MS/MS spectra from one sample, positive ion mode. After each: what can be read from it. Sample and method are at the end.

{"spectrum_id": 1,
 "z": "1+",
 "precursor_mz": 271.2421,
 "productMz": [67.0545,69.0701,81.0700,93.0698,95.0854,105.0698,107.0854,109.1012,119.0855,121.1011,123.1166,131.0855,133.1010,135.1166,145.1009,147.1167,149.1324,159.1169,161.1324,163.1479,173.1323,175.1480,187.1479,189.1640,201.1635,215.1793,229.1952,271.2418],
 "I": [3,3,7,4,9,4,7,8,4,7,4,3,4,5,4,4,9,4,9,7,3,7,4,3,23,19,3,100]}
Composition C20H31+; not identified further. Estimated probability 1.00. RT = 297 s.
Peak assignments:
271.2418 = precursor
229.1952 = C17H25+ (C3H6 lost)
215.1793 = C16H23+ (C4H8 lost)
201.1635 = C15H21+ (C5H10 lost)
189.1640 = C14H21+ (C6H10 lost)
187.1479 = C14H19+ (C6H12 lost)
175.1480 = C13H19+ (C7H12 lost)
173.1323 = C13H17+ (C7H14 lost)
163.1479 = C12H19+ (C8H12 lost)
161.1324 = C12H17+ (C8H14 lost)
159.1169 = C12H15+ (C8H16 lost)
149.1324 = C11H17+ (C9H14 lost)
147.1167 = C11H15+ (C9H16 lost)
145.1009 = C11H13+ (C9H18 lost)
135.1166 = C10H15+ (C10H16 lost)
133.1010 = C10H13+ (C10H18 lost)
131.0855 = C10H11+ (C10H20 lost)
123.1166 = C9H15+ (C11H16 lost)
119.0855 = C9H11+ (C11H20 lost)
109.1012 = C8H13+ (C12H18 lost)
107.0854 = C8H11+ (C12H20 lost)
105.0698 = C8H9+ (C12H22 lost)
95.0854 = C7H11+ (C13H20 lost)
93.0698 = C7H9+ (C13H22 lost)
81.0700 = C6H9+ (C14H22 lost)
69.0701 = C5H9+
67.0545 = C5H7+

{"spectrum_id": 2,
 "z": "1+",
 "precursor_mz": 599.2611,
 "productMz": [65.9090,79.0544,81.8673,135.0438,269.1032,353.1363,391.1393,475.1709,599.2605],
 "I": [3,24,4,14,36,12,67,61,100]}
No annotation. RT = 297 s

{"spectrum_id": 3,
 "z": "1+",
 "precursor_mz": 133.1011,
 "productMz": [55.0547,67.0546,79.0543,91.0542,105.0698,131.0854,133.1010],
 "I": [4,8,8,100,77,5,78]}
Composition C10H13+; not identified further. Estimated probability 1.00. RT = 293 s.
Peak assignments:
133.1010 = precursor
105.0698 = C8H9+ (C2H4 lost)
91.0542 = C7H7+ (C3H6 lost)
79.0543 = C6H7+ (C4H6 lost)
67.0546 = C5H7+ (C5H6 lost)
55.0547 = C4H7+ (C6H6 lost)

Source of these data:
Source given for the study: environmental samples
Mass spectrometer: Q Exactive
Method: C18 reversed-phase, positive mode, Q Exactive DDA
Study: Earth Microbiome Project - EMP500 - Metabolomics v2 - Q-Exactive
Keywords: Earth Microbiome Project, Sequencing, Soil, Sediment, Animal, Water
